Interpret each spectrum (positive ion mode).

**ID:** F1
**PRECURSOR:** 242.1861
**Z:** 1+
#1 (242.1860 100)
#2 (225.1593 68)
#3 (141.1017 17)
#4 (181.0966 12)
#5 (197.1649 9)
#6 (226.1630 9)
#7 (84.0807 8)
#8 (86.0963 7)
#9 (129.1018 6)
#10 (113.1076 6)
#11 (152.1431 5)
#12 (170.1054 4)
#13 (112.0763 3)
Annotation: Likely formula C12H23N3O2 ([M+H]+, ion C12H24N3O2+). Estimated probability 0.74. RT = 0.6 min.
Assigned peaks: 84.0807 = C5H10N+; 86.0963 = C5H12N+; 112.0763 = C6H10NO+; 113.1076 = C6H13N2+; 129.1018 = C6H13N2O+; 141.1017 = C7H13N2O+; 152.1431 = C10H18N+ (loss of C2H6N2O2); 197.1649 = C11H21N2O+ (loss of CH3NO); 225.1593 = C12H21N2O2+ (loss of NH3); 242.1860 = C12H24N3O2+ (precursor)
Chance of each structure for C12H23N3O2 [M+H]+: 0.40 3-(4-aminobutyl)-6-(2-methylpropyl)piperazine-2,5-dione, CC(C)CC1NC(=O)C(CCCCN)NC1=O; 0.10 3-(4-aminobutyl)-6-[(2S)-butan-2-yl]piperazine-2,5-dione, CCC(C)C1NC(=O)C(CCCCN)NC1=O (in silico); 0.50 none of these

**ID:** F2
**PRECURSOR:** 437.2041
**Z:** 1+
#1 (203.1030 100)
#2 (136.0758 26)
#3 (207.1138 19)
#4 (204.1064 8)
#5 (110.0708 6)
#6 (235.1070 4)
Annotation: Likely formula C20H28N4O7 ([M+H]+, ion C20H29N4O7+). Class: Polypeptides. Estimated probability 0.95. RT = 0.6 min.
Assigned peaks: 110.0708 = C5H8N3+; 136.0758 = C8H10NO+; 203.1030 = C8H15N2O4+; 235.1070 = C12H15N2O3+
Chance of each structure for C20H28N4O7 [M+H]+: 0.21 CC(N)C(=O)NC(Cc1ccc(O)cc1)C(=O)N1CCCC1C(=O)NC(CO)C(=O)O (in silico); 0.79 none of these

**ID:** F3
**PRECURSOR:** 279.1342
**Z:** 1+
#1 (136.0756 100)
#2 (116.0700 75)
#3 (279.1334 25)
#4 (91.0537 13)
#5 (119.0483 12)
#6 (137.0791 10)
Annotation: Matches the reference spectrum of tyrosyl-proline. Formula C14H18N2O4, ion [M+H]+, structure NC(Cc1ccc(O)cc1)C(=O)N1CCCC1C(=O)O. Class: Carboxylic acids and derivatives. RT = 0.6 min.
Assigned peaks: 91.0537 = C7H7+ benzyl/tropylium; 116.0700 = C5H10NO2+ (piece *N1CCCC1C(=O)O); 119.0483 = C8H7O+; 136.0756 = C8H10NO+ tyrosine immonium; 279.1334 = C14H19N2O4+ (precursor)

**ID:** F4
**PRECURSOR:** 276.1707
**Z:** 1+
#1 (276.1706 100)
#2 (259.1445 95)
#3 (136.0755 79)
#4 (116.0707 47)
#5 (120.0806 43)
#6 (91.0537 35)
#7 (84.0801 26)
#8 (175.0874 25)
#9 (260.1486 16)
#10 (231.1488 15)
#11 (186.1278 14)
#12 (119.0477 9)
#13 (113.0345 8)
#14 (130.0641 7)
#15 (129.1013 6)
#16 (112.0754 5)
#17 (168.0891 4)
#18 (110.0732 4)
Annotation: Likely formula C15H21N3O2 ([M+H]+, ion C15H22N3O2+). Class: Carboxylic acids and derivatives. Estimated probability 0.71. RT = 0.6 min.
Assigned peaks: 84.0801 = C5H10N+; 91.0537 = C7H7+; 112.0754 = C6H10NO+; 113.0345 = C4H5N2O2+; 116.0707 = C5H10NO2+; 129.1013 = C6H13N2O+; 130.0641 = C9H8N+; 136.0755 = C8H10NO+; 186.1278 = C13H16N+ (loss of C2H6N2O2); 231.1488 = C14H19N2O+ (loss of CH3NO); 259.1445 = C15H19N2O2+ (loss of NH3); 276.1706 = C15H22N3O2+ (precursor)
Chance of each structure for C15H21N3O2 [M+H]+: 0.22 3-(4-aminobutyl)-6-benzylpiperazine-2,5-dione, NCCCCC1NC(=O)C(Cc2ccccc2)NC1=O; 0.06 CC(C)C1(C)N=C(C(N)Cc2ccc(O)cc2)NC1=O; 0.72 none of these

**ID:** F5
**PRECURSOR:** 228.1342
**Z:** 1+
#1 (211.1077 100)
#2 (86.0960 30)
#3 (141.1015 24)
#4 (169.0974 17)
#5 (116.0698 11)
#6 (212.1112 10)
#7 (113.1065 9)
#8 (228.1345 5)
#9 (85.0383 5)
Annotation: Likely formula C10H17N3O3 ([M+H]+, ion C10H18N3O3+). Class: Carboxylic acids and derivatives. Estimated probability 0.87. RT = 0.7 min.
Assigned peaks: 86.0960 = C5H12N+; 113.1065 = C6H13N2+; 116.0698 = C5H10NO2+; 141.1015 = C7H13N2O+ (loss of C3H5NO2); 169.0974 = C8H13N2O2+ (loss of C2H5NO); 211.1077 = C10H15N2O3+ (loss of NH3); 228.1345 = C10H18N3O3+ (precursor)
Chance of each structure for C10H17N3O3 [M+H]+: 0.39 Cordycedipeptide A, CCC(C)C1NC(=O)C(CC(N)=O)NC1=O; 0.20 CC(C)CC1NC(=O)C(CC(N)=O)NC1=O; 0.41 none of these

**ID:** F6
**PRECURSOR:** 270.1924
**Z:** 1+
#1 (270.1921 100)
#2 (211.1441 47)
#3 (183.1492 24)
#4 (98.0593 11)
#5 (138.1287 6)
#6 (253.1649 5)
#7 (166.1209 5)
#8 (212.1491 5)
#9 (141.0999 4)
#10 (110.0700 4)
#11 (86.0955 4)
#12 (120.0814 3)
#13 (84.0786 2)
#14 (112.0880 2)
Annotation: Likely formula C12H23N5O2 ([M+H]+, ion C12H24N5O2+). Class: Carboxylic acids and derivatives. Estimated probability 0.96. RT = 0.7 min.
Assigned peaks: 86.0955 = C5H12N+; 98.0593 = C5H8NO+; 166.1209 = C8H14N4+•; 183.1492 = C10H19N2O+ (loss of C2H5N3O); 211.1441 = C11H19N2O2+ (loss of CH5N3); 253.1649 = C12H21N4O2+ (loss of NH3); 270.1921 = C12H24N5O2+ (precursor)
Chance of each structure for C12H23N5O2 [M+H]+: 0.44 cyclo(L-Leu-Arg), CC(C)CC1NC(=O)C(CCCNC(=N)N)NC1=O; 0.07 CCC(C)C1NC(=O)C(CCCNC(=N)N)NC1=O (in silico); 0.49 none of these

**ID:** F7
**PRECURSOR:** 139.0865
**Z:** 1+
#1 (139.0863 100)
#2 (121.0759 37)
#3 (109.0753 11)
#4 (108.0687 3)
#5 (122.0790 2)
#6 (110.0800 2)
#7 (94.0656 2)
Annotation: Likely formula C7H10N2O ([M+H]+, ion C7H11N2O+). Estimated probability 0.93. RT = 0.8 min.
Assigned peaks: 94.0656 = C6H8N+ (loss of CH3NO); 109.0753 = C6H9N2+ (loss of CH2O); 121.0759 = C7H9N2+ (loss of H2O); 139.0863 = C7H11N2O+ (precursor)
Chance of each structure for C7H10N2O [M+H]+: 0.30 2-(3-methylpyrazin-2-yl)ethanol, Cc1nccnc1CCO; 0.21 2-(6-methylpyrazin-2-yl)ethanol, Cc1cncc(CCO)n1; 0.05 2-(5-methylpyrazin-2-yl)ethanol, Cc1cnc(CCO)cn1; 0.03 3-(2-methyl-1H-imidazol-5-yl)prop-2-en-1-ol, Cc1ncc(C=CCO)[nH]1; 0.41 none of these

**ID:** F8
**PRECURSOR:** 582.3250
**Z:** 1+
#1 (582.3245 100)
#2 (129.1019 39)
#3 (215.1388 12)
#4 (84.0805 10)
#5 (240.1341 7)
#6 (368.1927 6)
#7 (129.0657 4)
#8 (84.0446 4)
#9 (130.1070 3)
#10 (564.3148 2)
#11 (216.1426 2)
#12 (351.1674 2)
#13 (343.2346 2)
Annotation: Likely formula C26H43N7O8 ([M+H]+, ion C26H44N7O8+). Class: Polypeptides. Estimated probability 0.99. RT = 0.8 min.
Assigned peaks: 84.0446 = C4H6NO+; 84.0805 = C5H10N+; 129.0657 = C5H9N2O2+; 129.1019 = C6H13N2O+; 215.1388 = C10H19N2O3+; 240.1341 = C11H18N3O3+; 343.2346 = C16H31N4O4+; 368.1927 = C16H26N5O5+; 564.3148 = C26H42N7O7+ (loss of H2O); 582.3245 = C26H44N7O8+ (precursor)

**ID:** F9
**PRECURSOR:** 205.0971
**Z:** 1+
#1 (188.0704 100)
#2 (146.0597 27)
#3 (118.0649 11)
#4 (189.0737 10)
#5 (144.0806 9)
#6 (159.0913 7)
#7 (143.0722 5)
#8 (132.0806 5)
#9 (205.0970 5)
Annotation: [M+H]+ of Tryptophan (C11H12N2O2); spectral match. NC(Cc1c[nH]c2ccccc12)C(=O)O The isomer O=C(O)CNCc1c[nH]c2ccccc12 fits about as well. Belongs to Indoles and derivatives. RT = 0.8 min.
Assigned peaks: 118.0649 = C8H8N+ (loss of C3H5NO2); 132.0806 = C9H10N+ (loss of C2H3NO2); 144.0806 = C10H10N+ (loss of CH3NO2); 146.0597 = C9H8NO+ (loss of C2H5NO); 159.0913 = C10H11N2+ (loss of CH2O2); 188.0704 = C11H10NO2+ (loss of NH3); 205.0970 = C11H13N2O2+ (precursor)

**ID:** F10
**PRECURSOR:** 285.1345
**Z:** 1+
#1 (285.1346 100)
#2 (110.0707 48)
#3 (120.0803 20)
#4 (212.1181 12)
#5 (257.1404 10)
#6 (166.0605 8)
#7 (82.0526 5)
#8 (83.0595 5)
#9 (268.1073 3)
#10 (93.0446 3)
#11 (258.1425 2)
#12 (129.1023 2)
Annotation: The ion is C15H17N4O2+. Class: Carboxylic acids and derivatives. Estimated probability 1.00. RT = 0.8 min.
Assigned peaks: 83.0595 = C4H7N2+; 93.0446 = C5H5N2+; 110.0707 = C5H8N3+; 166.0605 = C7H8N3O2+; 212.1181 = C13H14N3+ (loss of C2H3NO2); 257.1404 = C14H17N4O+ (loss of CO); 268.1073 = C15H14N3O2+ (loss of NH3); 285.1346 = C15H17N4O2+ (precursor)
Chance of each structure: 0.49 CYCLO(-HIS-PHE), O=C1NC(Cc2cnc[nH]2)C(=O)NC1Cc1ccccc1 as [M+H]+; 0.14 Phe-his, NC(Cc1ccccc1)C(=O)NC(Cc1cnc[nH]1)C(=O)O as [M+H-H2O]+; 0.37 none of these

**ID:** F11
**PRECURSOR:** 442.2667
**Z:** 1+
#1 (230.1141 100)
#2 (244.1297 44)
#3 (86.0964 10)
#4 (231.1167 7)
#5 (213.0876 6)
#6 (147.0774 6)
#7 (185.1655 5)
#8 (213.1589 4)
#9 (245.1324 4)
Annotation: Likely formula C20H35N5O6 ([M+H]+, ion C20H36N5O6+). Estimated probability 0.98. RT = 0.8 min.
Assigned peaks: 86.0964 = C5H12N+; 185.1655 = C10H21N2O+; 213.0876 = C9H13N2O4+; 213.1589 = C11H21N2O2+; 230.1141 = C9H16N3O4+; 244.1297 = C10H18N3O4+
Chance of each structure for C20H35N5O6 [M+H]+: 0.08 CCC(C)C(N)C(=O)NC(C(=O)N1CCCC1C(=O)NC(CC(N)=O)C(=O)O)C(C)C (in silico); 0.04 CC(C)CC(N)C(=O)NC(C(=O)N1CCCC1C(=O)NC(CC(N)=O)C(=O)O)C(C)C (in silico); 0.88 none of these

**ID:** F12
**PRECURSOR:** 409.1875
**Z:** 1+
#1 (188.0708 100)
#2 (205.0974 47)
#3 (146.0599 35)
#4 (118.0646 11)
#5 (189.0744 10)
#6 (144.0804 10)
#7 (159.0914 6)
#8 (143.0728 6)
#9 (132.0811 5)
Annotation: The ion is C22H25N4O4+. Class: Indoles and derivatives. Estimated probability 0.99. RT = 0.8 min.
Assigned peaks: 118.0646 = C8H8N+; 132.0811 = C9H10N+; 144.0804 = C10H10N+; 146.0599 = C9H8NO+; 159.0914 = C10H11N2+; 188.0708 = C11H10NO2+; 205.0974 = C11H13N2O2+
Chance of each structure for C11H12N2O2 [2M+H]+: 0.30 Tryptophan, NC(Cc1c[nH]c2ccccc12)C(=O)O; 0.70 none of these

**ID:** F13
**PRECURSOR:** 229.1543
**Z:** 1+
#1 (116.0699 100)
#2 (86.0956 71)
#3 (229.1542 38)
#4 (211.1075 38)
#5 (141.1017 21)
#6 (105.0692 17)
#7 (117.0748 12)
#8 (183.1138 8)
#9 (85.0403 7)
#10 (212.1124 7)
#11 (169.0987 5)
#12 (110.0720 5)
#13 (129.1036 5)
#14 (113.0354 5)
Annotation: Likely formula C11H20N2O3 ([M+H]+, ion C11H21N2O3+). Class: Carboxylic acids and derivatives. Estimated probability 0.94. RT = 0.9 min.
Assigned peaks: 85.0403 = C3H5N2O+; 86.0956 = C5H12N+; 105.0692 = C8H9+; 116.0699 = C5H10NO2+; 141.1017 = C7H13N2O+ (loss of C4H8O2); 229.1542 = C11H21N2O3+ (precursor)
Chance of each structure for C11H20N2O3 [M+H]+: 0.30 Leucylproline, CC(C)CC(N)C(=O)N1CCCC1C(=O)O; 0.15 H-Ile-Pro-OH, CCC(C)C(N)C(=O)N1CCCC1C(=O)O; 0.55 none of these

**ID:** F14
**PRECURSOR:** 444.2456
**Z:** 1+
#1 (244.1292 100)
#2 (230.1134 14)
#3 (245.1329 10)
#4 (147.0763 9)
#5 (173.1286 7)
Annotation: Likely formula C19H33N5O7 ([M+H]+, ion C19H34N5O7+). Estimated probability 0.99. RT = 0.9 min.
Assigned peaks: 147.0763 = C5H11N2O3+; 173.1286 = C8H17N2O2+; 230.1134 = C9H16N3O4+; 244.1292 = C10H18N3O4+
Chance of each structure for C19H33N5O7 [M+H]+: 0.13 CCC(C)C(NC(=O)C(N)CO)C(=O)N1CCCC1C(=O)NC(CCC(N)=O)C(=O)O (in silico); 0.06 CC(C)CC(NC(=O)C(N)CO)C(=O)N1CCCC1C(=O)NC(CCC(N)=O)C(=O)O (in silico); 0.81 none of these

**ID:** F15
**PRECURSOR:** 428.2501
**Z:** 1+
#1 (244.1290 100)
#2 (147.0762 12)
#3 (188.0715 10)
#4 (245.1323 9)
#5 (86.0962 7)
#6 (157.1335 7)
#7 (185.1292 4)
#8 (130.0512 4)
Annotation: Likely formula C19H33N5O6 ([M+H]+, ion C19H34N5O6+). Class: Polypeptides. Estimated probability 0.97. RT = 0.9 min.
Assigned peaks: 86.0962 = C5H12N+; 147.0762 = C5H11N2O3+; 157.1335 = C8H17N2O+; 185.1292 = C9H17N2O2+; 244.1290 = C10H18N3O4+
Chance of each structure for C19H33N5O6 [M+H]+: 0.13 CC(C)CC(NC(=O)C(C)N)C(=O)N1CCCC1C(=O)NC(CCC(N)=O)C(=O)O (in silico); 0.08 CCC(C)C(NC(=O)C(C)N)C(=O)N1CCCC1C(=O)NC(CCC(N)=O)C(=O)O (in silico); 0.79 none of these

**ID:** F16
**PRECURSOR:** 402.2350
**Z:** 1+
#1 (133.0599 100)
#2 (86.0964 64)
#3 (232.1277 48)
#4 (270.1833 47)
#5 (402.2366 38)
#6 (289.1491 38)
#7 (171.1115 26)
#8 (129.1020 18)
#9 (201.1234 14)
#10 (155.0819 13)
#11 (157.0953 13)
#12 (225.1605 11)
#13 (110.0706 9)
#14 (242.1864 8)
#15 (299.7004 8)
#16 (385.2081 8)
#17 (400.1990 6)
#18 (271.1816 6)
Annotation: Likely formula C17H31N5O6 ([M+H]+, ion C17H32N5O6+). Class: Polypeptides. Estimated probability 0.97. RT = 1.0 min.
Assigned peaks: 86.0964 = C5H12N+; 110.0706 = C5H8N3+; 129.1020 = C6H13N2O+; 133.0599 = C4H9N2O3+; 155.0819 = C7H11N2O2+; 201.1234 = C9H17N2O3+; 225.1605 = C12H21N2O2+; 232.1277 = C9H18N3O4+; 242.1864 = C12H24N3O2+; 289.1491 = C11H21N4O5+; 385.2081 = C17H29N4O6+ (loss of NH3); 402.2366 = C17H32N5O6+ (precursor)
Chance of each structure for C17H31N5O6 [M+H]+: 0.07 CCC(C)C(N)C(=O)NCC(=O)NC(C(=O)NC(CC(N)=O)C(=O)O)C(C)C (in silico); 0.05 CC(C)CC(N)C(=O)NCC(=O)NC(C(=O)NC(CC(N)=O)C(=O)O)C(C)C (in silico); 0.88 none of these

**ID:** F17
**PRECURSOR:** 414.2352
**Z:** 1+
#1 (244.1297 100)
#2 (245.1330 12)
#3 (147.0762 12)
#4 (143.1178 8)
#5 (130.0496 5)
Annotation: Likely formula C18H31N5O6 ([M+H]+, ion C18H32N5O6+). Class: Polypeptides. Estimated probability 0.99. RT = 1.1 min.
Assigned peaks: 130.0496 = C5H8NO3+; 143.1178 = C7H15N2O+; 147.0762 = C5H11N2O3+; 244.1297 = C10H18N3O4+
Chance of each structure for C18H31N5O6 [M+H]+: 0.11 CCC(C)C(NC(=O)CN)C(=O)N1CCCC1C(=O)NC(CCC(N)=O)C(=O)O (in silico); 0.05 CC(C)CC(NC(=O)CN)C(=O)N1CCCC1C(=O)NC(CCC(N)=O)C(=O)O (in silico); 0.84 none of these

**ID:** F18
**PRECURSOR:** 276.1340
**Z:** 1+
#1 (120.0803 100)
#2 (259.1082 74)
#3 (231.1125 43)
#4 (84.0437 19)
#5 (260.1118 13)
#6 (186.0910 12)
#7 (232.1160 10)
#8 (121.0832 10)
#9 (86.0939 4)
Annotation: The ion is C14H18N3O3+. Class: Carboxylic acids and derivatives. Estimated probability 1.00. RT = 1.1 min.
Assigned peaks: 84.0437 = C4H6NO+; 186.0910 = C12H12NO+ (loss of C2H6N2O2); 231.1125 = C13H15N2O2+ (loss of CH3NO); 259.1082 = C14H15N2O3+ (loss of NH3)
Chance of each structure for C14H17N3O3 [M+H]+: 0.30 Cyclo(S-Phe-S-Gln), NC(=O)CCC1NC(=O)C(Cc2ccccc2)NC1=O; 0.70 none of these

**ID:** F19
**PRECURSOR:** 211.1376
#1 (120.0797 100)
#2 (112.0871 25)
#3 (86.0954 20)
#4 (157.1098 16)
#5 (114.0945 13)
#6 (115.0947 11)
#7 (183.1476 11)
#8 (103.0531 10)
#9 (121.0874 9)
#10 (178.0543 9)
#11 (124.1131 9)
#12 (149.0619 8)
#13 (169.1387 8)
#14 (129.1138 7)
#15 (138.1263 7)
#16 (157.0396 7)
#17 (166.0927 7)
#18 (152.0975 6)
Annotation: No annotation. RT = 1.2 min

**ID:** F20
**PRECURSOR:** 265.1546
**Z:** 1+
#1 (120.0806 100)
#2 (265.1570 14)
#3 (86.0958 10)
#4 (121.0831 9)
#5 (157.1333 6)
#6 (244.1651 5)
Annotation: C14H20N2O3, seen as [M+H]+. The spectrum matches Phenylalanylvaline, CC(C)C(NC(=O)C(N)Cc1ccccc1)C(=O)O (MSI level 2). Belongs to Carboxylic acids and derivatives. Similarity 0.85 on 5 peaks. RT = 1.2 min.
Assigned peaks: 86.0958 = C5H12N+; 265.1570 = C14H21N2O3+ (precursor)

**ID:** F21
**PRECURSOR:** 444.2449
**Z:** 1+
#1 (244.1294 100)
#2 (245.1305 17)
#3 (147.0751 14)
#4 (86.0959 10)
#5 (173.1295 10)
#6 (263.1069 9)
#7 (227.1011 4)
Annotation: Likely formula C19H33N5O7 ([M+H]+, ion C19H34N5O7+). Estimated probability 0.96. RT = 1.3 min.
Assigned peaks: 86.0959 = C5H12N+; 244.1294 = C10H18N3O4+
Chance of each structure for C19H33N5O7 [M+H]+: 0.13 CCC(C)C(NC(=O)C(N)CO)C(=O)N1CCCC1C(=O)NC(CCC(N)=O)C(=O)O (in silico); 0.06 CC(C)CC(NC(=O)C(N)CO)C(=O)N1CCCC1C(=O)NC(CCC(N)=O)C(=O)O (in silico); 0.81 none of these

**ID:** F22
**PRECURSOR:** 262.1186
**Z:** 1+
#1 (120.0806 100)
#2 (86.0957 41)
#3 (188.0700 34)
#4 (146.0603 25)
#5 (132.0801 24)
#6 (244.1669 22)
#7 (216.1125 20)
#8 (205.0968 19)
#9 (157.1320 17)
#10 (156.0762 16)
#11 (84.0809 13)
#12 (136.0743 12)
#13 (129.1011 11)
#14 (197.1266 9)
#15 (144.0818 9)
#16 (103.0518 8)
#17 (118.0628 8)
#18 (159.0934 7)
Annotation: Likely formula C13H15N3O3 ([M+H]+, ion C13H16N3O3+). Class: Carboxylic acids and derivatives. Estimated probability 0.82. RT = 1.3 min.
Assigned peaks: 84.0809 = C5H10N+; 86.0957 = C5H12N+; 132.0801 = C9H10N+; 146.0603 = C9H8NO+; 156.0762 = C6H10N3O2+; 188.0700 = C11H10NO2+ (loss of C2H6N2O); 205.0968 = C11H13N2O2+ (loss of C2H3NO); 216.1125 = C12H14N3O+ (loss of CH2O2)
Chance of each structure for C13H15N3O3 [M+H]+: 0.49 Glycyl-tryptophan, NCC(=O)NC(Cc1c[nH]c2ccccc12)C(=O)O; 0.51 none of these

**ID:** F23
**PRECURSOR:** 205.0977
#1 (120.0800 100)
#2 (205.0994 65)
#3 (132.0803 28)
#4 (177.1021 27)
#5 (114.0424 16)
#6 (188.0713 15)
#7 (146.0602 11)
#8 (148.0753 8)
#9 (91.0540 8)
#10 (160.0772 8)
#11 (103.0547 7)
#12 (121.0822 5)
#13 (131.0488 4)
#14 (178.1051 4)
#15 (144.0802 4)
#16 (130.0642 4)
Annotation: Unknown. RT = 1.4 min

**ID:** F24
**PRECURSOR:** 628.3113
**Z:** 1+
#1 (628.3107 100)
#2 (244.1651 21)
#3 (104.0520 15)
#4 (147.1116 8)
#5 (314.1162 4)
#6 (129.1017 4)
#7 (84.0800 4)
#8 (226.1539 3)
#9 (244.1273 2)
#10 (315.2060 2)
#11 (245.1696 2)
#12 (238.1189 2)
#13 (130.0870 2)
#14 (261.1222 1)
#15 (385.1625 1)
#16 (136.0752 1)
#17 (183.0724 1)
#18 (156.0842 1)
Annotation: Likely formula C27H45N7O8S ([M+H]+, ion C27H46N7O8S+). Class: Polypeptides. Estimated probability 0.95. RT = 1.4 min.
Assigned peaks: 84.0800 = C5H10N+; 104.0520 = C4H10NS+; 129.1017 = C6H13N2O+; 130.0870 = C6H12NO2+; 136.0752 = C8H10NO+; 156.0842 = C8H14NS+; 226.1539 = C11H20N3O2+; 238.1189 = C11H16N3O3+; 244.1651 = C11H22N3O3+; 261.1222 = C14H17N2O3+; 315.2060 = C19H27N2O2+; 628.3107 = C27H46N7O8S+ (precursor)
Chance of each structure for C27H45N7O8S [M+H]+: 0.20 CSCCC(NC(=O)C(C)NC(=O)C1CCC(=O)N1)C(=O)NC(C)C(=O)N1CCCC1C(=O)NC(CCCCN)C(=O)O (in silico); 0.80 none of these

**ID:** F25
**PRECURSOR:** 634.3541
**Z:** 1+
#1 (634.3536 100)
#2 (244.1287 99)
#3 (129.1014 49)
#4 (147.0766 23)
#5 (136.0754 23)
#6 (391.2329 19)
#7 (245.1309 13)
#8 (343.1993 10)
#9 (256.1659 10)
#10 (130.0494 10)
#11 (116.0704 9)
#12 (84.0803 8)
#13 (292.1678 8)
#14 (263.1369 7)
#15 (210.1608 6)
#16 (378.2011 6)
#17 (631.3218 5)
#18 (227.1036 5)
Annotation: Likely formula C30H47N7O8 ([M+H]+, ion C30H48N7O8+). Class: Carboxylic acids and derivatives. Estimated probability 0.97. RT = 1.4 min.
Assigned peaks: 84.0803 = C5H10N+; 116.0704 = C5H10NO2+; 129.1014 = C6H13N2O+; 130.0494 = C5H8NO3+; 136.0754 = C8H10NO+; 147.0766 = C5H11N2O3+; 227.1036 = C11H11N6+; 244.1287 = C10H18N3O4+; 256.1659 = C12H22N3O3+; 378.2011 = C19H28N3O5+; 634.3536 = C30H48N7O8+ (precursor)
Chance of each structure for C30H47N7O8 [M+H]+: 0.21 CC(C)C(NC(=O)C(CCCCN)NC(=O)C(N)Cc1ccc(O)cc1)C(=O)N1CCCC1C(=O)NC(CCC(N)=O)C(=O)O (in silico); 0.04 CC(C)C(NC(=O)C(Cc1ccc(O)cc1)NC(=O)C(N)CCCCN)C(=O)N1CCCC1C(=O)NC(CCC(N)=O)C(=O)O (in silico); 0.75 none of these

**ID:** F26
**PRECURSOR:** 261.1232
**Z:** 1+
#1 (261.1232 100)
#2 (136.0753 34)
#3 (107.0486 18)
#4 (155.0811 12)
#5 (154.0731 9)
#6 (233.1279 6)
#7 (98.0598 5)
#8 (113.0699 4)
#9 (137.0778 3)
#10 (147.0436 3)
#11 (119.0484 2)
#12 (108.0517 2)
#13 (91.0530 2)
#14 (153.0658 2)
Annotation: Level 2: cyclo(tyrosyl-prolyl) | C14H16N2O3 | [M+H]+ | O=C1C(Cc2ccc(O)cc2)N=C(O)C2CCCN12. Compound class: Organic acids and derivatives > Carboxylic acids and derivatives. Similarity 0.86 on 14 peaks. RT = 1.5 min.
Assigned peaks: 98.0598 = C5H8NO+; 107.0486 = C7H7O+ hydroxybenzyl; 113.0699 = C5H9N2O+; 119.0484 = C8H7O+; 136.0753 = C8H10NO+ tyrosine immonium; 147.0436 = C9H7O2+; 153.0658 = C7H9N2O2+ (piece *C1N=C(O)C2CCCN2C1=O); 154.0731 = C7H10N2O2+•; 155.0811 = C7H11N2O2+ (piece *C1N=C(O)C2CCCN2C1=O); 233.1279 = C13H17N2O2+ (loss of CO); 261.1232 = C14H17N2O3+ (precursor)

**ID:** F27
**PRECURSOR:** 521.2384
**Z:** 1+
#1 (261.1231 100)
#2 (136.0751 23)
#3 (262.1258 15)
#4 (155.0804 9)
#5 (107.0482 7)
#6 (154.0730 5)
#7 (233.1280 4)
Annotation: The ion is C28H33N4O6+. Class: Carboxylic acids and derivatives. Estimated probability 1.00. RT = 1.5 min.
Assigned peaks: 107.0482 = C7H7O+; 136.0751 = C8H10NO+; 155.0804 = C7H11N2O2+; 233.1280 = C13H17N2O2+; 261.1231 = C14H17N2O3+

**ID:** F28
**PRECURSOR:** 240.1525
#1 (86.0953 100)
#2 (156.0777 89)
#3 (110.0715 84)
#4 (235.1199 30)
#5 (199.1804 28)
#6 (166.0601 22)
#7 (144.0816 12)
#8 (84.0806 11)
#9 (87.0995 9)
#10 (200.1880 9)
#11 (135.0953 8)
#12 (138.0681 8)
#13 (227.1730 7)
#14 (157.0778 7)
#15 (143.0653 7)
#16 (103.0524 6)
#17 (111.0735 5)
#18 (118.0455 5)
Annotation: Unassigned. RT = 1.5 min

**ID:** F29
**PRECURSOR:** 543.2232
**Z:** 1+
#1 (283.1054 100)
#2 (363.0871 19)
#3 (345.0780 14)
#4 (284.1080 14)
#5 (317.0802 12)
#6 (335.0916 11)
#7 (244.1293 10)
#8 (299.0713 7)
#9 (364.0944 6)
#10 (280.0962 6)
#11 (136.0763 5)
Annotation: The ion is C28H32N4NaO6+. Class: Carboxylic acids and derivatives. Estimated probability 0.98. RT = 1.6 min.
Assigned peaks: 136.0763 = C8H10NO+; 280.0962 = C17H14NO3+; 283.1054 = C14H16N2NaO3+; 299.0713 = C20H11O3+; 317.0802 = C20H13O4+; 363.0871 = C21H15O6+; 364.0944 = C22H15NNaO3+

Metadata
Species named by the depositors: Homo sapiens
MS platform: maXis
Preparation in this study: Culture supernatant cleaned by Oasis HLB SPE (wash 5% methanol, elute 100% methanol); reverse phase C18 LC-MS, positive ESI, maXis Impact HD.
Medium: tryptic soy broth
Setting: anaerobic
Method: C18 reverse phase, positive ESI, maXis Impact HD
Extract: SPE, 100% methanol elution
Strain: Bacteroides finegoldii CL09T03C10
Material: culture supernatant
Data set: HMP cultures full set
Keywords: bacteria, cultures, gut
